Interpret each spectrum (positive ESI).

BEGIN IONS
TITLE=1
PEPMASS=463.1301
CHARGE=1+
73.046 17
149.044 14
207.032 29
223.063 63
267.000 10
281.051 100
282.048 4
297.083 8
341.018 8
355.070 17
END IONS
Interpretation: No annotation. Retention 4.4 min.

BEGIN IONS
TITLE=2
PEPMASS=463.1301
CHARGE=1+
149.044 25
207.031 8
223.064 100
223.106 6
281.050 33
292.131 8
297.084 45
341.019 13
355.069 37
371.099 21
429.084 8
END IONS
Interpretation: Unassigned. Retention 4.5 min.

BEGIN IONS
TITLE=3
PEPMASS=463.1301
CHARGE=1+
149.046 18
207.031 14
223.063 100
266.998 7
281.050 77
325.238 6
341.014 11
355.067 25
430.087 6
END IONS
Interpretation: Unknown. Retention 4.5 min.

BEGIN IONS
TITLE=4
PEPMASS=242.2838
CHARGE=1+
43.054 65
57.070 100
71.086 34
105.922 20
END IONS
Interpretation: Ion formula C16H36N+; adduct and structure open. Likely class: Organonitrogen compounds. (p = 1.00). Retention 4.5 min.
Fragment ions: 43.054 = C3H7+; 57.070 = C4H9+; 71.086 = C5H11+

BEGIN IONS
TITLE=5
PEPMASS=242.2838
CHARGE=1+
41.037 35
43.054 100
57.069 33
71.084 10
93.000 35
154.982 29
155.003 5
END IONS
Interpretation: Ion formula C16H36N+; adduct and structure open. Likely class: Organonitrogen compounds. (p = 1.00). Retention 4.5 min.
Fragment ions: 41.037 = C3H5+; 43.054 = C3H7+; 57.069 = C4H9+; 71.084 = C5H11+

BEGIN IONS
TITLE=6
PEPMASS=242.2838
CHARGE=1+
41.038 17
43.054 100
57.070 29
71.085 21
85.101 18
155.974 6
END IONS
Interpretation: Ion formula C16H36N+; adduct and structure open. (p = 1.00). Retention 4.5 min.
Fragment ions: 41.038 = C3H5+; 43.054 = C3H7+; 57.070 = C4H9+; 71.085 = C5H11+; 85.101 = C6H13+

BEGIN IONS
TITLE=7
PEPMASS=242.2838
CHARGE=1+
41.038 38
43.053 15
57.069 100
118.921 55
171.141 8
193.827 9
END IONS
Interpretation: Ion formula C16H36N+; adduct and structure open. Likely class: Organonitrogen compounds. (p = 1.00). Retention 4.5 min.
Fragment ions: 41.038 = C3H5+; 43.053 = C3H7+; 57.069 = C4H9+

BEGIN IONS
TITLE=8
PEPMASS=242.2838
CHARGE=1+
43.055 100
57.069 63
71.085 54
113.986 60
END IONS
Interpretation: Ion formula C16H36N+; adduct and structure open. (p = 1.00). Retention 4.6 min.
Fragment ions: 43.055 = C3H7+; 57.069 = C4H9+; 71.085 = C5H11+

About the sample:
Organism or sample type: Thapsia garganica
Preparation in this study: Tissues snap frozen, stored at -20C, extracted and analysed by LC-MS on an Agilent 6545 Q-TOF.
Study: Thapsia Chemical Defense
